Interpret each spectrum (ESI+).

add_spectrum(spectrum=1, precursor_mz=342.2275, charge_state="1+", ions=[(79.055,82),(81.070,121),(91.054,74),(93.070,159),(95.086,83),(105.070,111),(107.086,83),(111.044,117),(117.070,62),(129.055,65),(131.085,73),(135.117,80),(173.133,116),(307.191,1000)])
Fragment formulas: 307.191 C18H27O4+, 93.070 C7H9+. Likely formula C18H28O5 ([M+NH4]+, ion C18H32NO5+). RT 9.1 min.

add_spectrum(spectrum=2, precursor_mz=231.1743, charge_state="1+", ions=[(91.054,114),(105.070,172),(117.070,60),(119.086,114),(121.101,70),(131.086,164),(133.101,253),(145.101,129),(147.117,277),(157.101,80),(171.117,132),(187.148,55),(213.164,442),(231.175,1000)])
Fragment formulas: 213.164 C16H21+, 147.117 C11H15+, 133.101 C10H13+, 105.070 C8H9+. Ion formula C16H23O+; adduct and structure open. RT 9.0 min.

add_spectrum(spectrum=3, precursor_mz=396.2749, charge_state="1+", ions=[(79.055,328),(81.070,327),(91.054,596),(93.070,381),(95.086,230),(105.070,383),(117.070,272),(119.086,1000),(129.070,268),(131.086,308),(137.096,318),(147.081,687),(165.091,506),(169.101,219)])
Fragments: 165.091 C10H13O2+, 147.081 C10H11O+, 119.086 C9H11+, 105.070 C8H9+, 93.070 C7H9+, 91.054 C7H7+. Ion formula C22H38NO5+; adduct and structure open. RT 8.7 min.

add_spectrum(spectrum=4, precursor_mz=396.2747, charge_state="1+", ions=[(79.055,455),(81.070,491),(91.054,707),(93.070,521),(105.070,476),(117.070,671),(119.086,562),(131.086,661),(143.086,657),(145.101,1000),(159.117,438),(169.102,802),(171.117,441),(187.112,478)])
Peaks explained: 169.102 C13H13+, 145.101 C11H13+, 91.054 C7H7+. Ion formula C22H38NO5+; adduct and structure open. RT 8.3 min.

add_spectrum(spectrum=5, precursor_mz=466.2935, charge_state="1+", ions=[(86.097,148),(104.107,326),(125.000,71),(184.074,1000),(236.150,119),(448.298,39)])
Main product ions: 184.074 C5H15NO4P+, 104.107 C5H14NO+, 86.097 C5H12N+. Fragments are those of a lysophosphatidylcholine. Mass fits LPC 14:1, C22H44NO7P, as [M+H]+. Double-bond position and branching are not determined. RT 9.0 min.

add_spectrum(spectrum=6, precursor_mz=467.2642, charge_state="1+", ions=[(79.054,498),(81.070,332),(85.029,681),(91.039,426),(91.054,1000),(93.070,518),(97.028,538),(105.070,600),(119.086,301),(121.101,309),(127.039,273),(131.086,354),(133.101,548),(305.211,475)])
Ion formula C25H39O8+; adduct and structure open. RT 9.0 min.

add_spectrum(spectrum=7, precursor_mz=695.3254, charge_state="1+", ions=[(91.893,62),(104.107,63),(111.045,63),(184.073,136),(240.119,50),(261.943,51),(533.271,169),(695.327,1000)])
Unknown. RT 8.9 min.

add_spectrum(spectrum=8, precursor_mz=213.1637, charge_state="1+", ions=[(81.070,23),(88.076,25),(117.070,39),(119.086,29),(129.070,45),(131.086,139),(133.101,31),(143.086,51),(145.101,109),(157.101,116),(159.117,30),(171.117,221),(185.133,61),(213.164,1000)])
Main product ions: 171.117 C13H15+, 157.101 C12H13+, 131.086 C10H11+. Ion formula C16H21+; adduct and structure open. RT 9.0 min.

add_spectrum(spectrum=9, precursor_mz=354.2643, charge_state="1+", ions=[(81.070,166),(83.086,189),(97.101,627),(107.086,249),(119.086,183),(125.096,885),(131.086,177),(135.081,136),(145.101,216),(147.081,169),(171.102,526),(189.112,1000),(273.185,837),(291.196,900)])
Main product ions: 291.196 C18H27O3+, 273.185 C18H25O2+, 189.112 C9H17O4+, 125.096 C8H13O+. Likely formula C20H32O4 ([M+NH4]+, ion C20H36NO4+). RT 8.6 min.

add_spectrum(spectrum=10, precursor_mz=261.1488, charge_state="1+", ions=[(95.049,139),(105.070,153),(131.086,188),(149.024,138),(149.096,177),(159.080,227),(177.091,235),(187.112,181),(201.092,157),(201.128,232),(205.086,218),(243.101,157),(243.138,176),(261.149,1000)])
Fragment formulas: 205.086 C12H13O3+, 201.128 C14H17O+, 187.112 C13H15O+, 177.091 C11H13O2+, 159.080 C11H11O+, 131.086 C10H11+. Ion formula C16H21O3+; adduct and structure open. RT 8.7 min.

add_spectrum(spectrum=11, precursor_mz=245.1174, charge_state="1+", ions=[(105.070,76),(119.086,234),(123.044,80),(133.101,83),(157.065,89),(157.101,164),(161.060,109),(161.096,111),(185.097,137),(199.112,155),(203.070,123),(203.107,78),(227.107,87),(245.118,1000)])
Ion formula C15H17O3+; adduct and structure open. RT 8.8 min.

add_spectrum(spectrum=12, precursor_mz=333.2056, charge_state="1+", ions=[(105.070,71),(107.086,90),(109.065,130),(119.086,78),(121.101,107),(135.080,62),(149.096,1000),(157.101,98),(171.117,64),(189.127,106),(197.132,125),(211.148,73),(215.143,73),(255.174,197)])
Peaks explained: 255.174 C18H23O+, 149.096 C10H13O+. Ion formula C20H29O4+; adduct and structure open. RT 9.3 min.

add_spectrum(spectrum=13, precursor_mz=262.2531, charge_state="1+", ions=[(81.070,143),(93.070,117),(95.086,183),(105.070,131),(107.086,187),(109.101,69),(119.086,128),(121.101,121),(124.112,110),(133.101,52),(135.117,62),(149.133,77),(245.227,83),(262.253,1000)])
Peaks explained: 107.086 C8H11+, 95.086 C7H11+, 81.070 C6H9+. Ion formula C18H32N+; adduct and structure open. RT 8.8 min.

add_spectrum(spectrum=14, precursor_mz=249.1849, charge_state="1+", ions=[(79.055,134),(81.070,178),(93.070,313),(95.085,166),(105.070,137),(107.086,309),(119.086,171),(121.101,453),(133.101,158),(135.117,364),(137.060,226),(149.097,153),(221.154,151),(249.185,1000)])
Ion formula C16H25O2+; adduct and structure open. RT 9.0 min.

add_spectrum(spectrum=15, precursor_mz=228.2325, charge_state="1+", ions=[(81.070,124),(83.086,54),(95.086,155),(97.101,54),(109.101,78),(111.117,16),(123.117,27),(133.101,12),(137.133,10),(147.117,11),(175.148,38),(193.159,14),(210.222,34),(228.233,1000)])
Likely formula C14H29NO ([M+H]+, ion C14H30NO+). RT 8.7 min.

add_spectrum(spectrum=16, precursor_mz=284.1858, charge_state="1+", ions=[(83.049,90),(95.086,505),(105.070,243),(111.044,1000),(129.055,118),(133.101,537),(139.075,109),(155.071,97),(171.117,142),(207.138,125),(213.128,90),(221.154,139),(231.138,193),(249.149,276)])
Fragments: 249.149 C15H21O3+, 231.138 C15H19O2+, 133.101 C10H13+, 111.044 C6H7O2+, 105.070 C8H9+, 95.086 C7H11+. Ion formula C15H26NO4+; adduct and structure open. RT 8.6 min.

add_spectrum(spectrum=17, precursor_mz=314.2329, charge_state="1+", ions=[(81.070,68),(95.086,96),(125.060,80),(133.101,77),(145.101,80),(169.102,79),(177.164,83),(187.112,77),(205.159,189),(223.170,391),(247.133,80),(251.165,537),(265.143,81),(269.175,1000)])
Fragment formulas: 269.175 C15H25O4+, 251.165 C15H23O3+. Likely formula C17H28O4 ([M+NH4]+, ion C17H32NO4+). RT 8.5 min.

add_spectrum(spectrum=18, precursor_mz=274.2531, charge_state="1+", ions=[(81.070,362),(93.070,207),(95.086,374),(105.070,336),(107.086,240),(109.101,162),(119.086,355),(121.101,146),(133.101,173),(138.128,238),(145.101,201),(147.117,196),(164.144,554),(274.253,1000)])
Peaks explained: 164.144 C11H18N+, 95.086 C7H11+, 81.070 C6H9+. Likely formula C19H31N ([M+H]+, ion C19H32N+). RT 8.8 min.

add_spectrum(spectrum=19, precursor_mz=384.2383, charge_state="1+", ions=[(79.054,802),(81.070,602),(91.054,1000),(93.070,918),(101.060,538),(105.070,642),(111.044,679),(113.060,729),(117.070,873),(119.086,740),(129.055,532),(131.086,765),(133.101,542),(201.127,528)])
Peaks explained: 117.070 C9H9+, 93.070 C7H9+, 91.054 C7H7+, 79.054 C6H7+. Likely formula C20H30O6 ([M+NH4]+, ion C20H34NO6+). RT 8.6 min.

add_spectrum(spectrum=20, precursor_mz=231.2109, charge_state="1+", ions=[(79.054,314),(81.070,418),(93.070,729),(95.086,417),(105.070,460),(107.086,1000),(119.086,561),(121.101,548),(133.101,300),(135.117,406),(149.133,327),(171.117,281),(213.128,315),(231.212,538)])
Assigned ions: 107.086 C8H11+, 93.070 C7H9+. Ion formula C17H27+; adduct and structure open. RT 9.1 min.

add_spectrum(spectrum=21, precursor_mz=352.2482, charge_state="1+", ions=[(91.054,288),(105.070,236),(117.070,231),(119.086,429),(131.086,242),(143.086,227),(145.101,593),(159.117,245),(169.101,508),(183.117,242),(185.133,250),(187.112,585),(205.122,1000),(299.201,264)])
Assigned ions: 205.122 C13H17O2+, 187.112 C13H15O+, 169.101 C13H13+, 145.101 C11H13+, 119.086 C9H11+, 91.054 C7H7+. Likely formula C20H30O4 ([M+NH4]+, ion C20H34NO4+). RT 9.2 min.

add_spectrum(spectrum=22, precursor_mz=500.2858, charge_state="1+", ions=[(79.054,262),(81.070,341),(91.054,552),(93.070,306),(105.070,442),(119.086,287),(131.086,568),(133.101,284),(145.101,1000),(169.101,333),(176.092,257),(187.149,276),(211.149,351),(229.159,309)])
Assigned ions: 211.149 C16H19+, 145.101 C11H13+, 131.086 C10H11+, 105.070 C8H9+, 91.054 C7H7+, 81.070 C6H9+. Ion formula C25H42NO9+; adduct and structure open. RT 8.5 min.

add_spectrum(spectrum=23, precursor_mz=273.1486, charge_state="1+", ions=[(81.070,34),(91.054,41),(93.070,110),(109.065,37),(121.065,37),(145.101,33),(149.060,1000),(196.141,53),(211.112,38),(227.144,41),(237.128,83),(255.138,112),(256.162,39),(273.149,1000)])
Fragments: 255.138 C17H19O2+, 237.128 C17H17O+, 149.060 C9H9O2+, 93.070 C7H9+. Ion formula C17H21O3+; adduct and structure open. RT 8.3 min.

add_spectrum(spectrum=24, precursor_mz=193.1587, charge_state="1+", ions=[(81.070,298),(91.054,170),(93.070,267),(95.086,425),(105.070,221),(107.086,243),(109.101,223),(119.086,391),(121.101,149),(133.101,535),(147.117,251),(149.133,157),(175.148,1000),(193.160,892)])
Main product ions: 175.148 C13H19+, 133.101 C10H13+, 119.086 C9H11+, 95.086 C7H11+, 93.070 C7H9+, 81.070 C6H9+. Ion formula C13H21O+; adduct and structure open. May be an in-source fragment. RT 9.2 min.

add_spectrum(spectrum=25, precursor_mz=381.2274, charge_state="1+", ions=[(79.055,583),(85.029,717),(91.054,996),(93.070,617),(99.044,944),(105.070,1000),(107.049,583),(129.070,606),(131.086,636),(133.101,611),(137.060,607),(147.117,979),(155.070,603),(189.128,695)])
Peaks explained: 147.117 C11H15+, 105.070 C8H9+, 91.054 C7H7+. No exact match. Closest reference: a known compound, CC1C2=CC(=O)OC2(O)CC2C1C(O)CC1C(C)(CO)CCCC21C ([M+H]+ 351.2166), shifted by +30.0106 (+CH2O). (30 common, 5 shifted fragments) Formula C21H32O6, [M+H]+. Treat the relationship as a lead only. RT 8.3 min.

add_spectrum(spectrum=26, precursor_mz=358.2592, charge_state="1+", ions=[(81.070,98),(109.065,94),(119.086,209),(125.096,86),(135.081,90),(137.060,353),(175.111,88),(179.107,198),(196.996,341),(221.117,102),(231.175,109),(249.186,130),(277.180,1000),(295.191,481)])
Fragment formulas: 295.191 C17H27O4+, 277.180 C17H25O3+, 137.060 C8H9O2+, 119.086 C9H11+. Likely formula C19H32O5 ([M+NH4]+, ion C19H36NO5+). RT 8.7 min.

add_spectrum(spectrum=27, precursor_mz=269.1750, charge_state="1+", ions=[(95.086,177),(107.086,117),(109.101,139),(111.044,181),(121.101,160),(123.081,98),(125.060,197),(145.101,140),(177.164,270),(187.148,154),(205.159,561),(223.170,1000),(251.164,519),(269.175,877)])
Peaks explained: 251.164 C15H23O3+, 223.170 C14H23O2+, 205.159 C14H21O+, 177.164 C13H21+. Ion formula C15H25O4+; adduct and structure open. RT 8.5 min.

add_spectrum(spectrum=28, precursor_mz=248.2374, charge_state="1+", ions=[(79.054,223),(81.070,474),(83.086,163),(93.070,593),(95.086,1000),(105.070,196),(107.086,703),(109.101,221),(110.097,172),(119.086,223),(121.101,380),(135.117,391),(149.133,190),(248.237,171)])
Fragments: 107.086 C8H11+, 95.086 C7H11+, 93.070 C7H9+, 81.070 C6H9+. Ion formula C17H30N+; adduct and structure open. RT 9.1 min.

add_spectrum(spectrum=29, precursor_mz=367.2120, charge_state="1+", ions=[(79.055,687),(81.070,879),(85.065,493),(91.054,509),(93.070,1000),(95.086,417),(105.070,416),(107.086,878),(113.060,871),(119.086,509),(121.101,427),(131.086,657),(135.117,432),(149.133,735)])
Fragment formulas: 131.086 C10H11+, 113.060 C6H9O2+, 107.086 C8H11+, 93.070 C7H9+, 81.070 C6H9+, 79.055 C6H7+. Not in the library, but it fragments like a known compound (CC1C2=CC(=O)OC2(O)CC2C1C(O)CC1C(C)(CO)CCCC21C) offset by +15.9949 = +O. (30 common, 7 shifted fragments) So [M+H]+ of C20H30O6. Reads as an extra oxygen (hydroxylated or oxidized form). Treat the relationship as a lead only. RT 8.5 min.

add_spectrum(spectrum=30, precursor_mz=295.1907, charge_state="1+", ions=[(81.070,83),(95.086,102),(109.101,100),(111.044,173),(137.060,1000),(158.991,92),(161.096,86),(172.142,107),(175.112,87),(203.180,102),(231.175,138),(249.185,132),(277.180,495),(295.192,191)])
Assigned ions: 277.180 C17H25O3+, 137.060 C8H9O2+, 111.044 C6H7O2+. Ion formula C17H27O4+; adduct and structure open. RT 8.7 min.

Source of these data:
Source given for the study: Ocean Environmental Samples
Acquired on: Q Exactive
Run details: method: Q Exactive
Project: 220420 EcoHABMBARI0421 EnvMetabOrbi
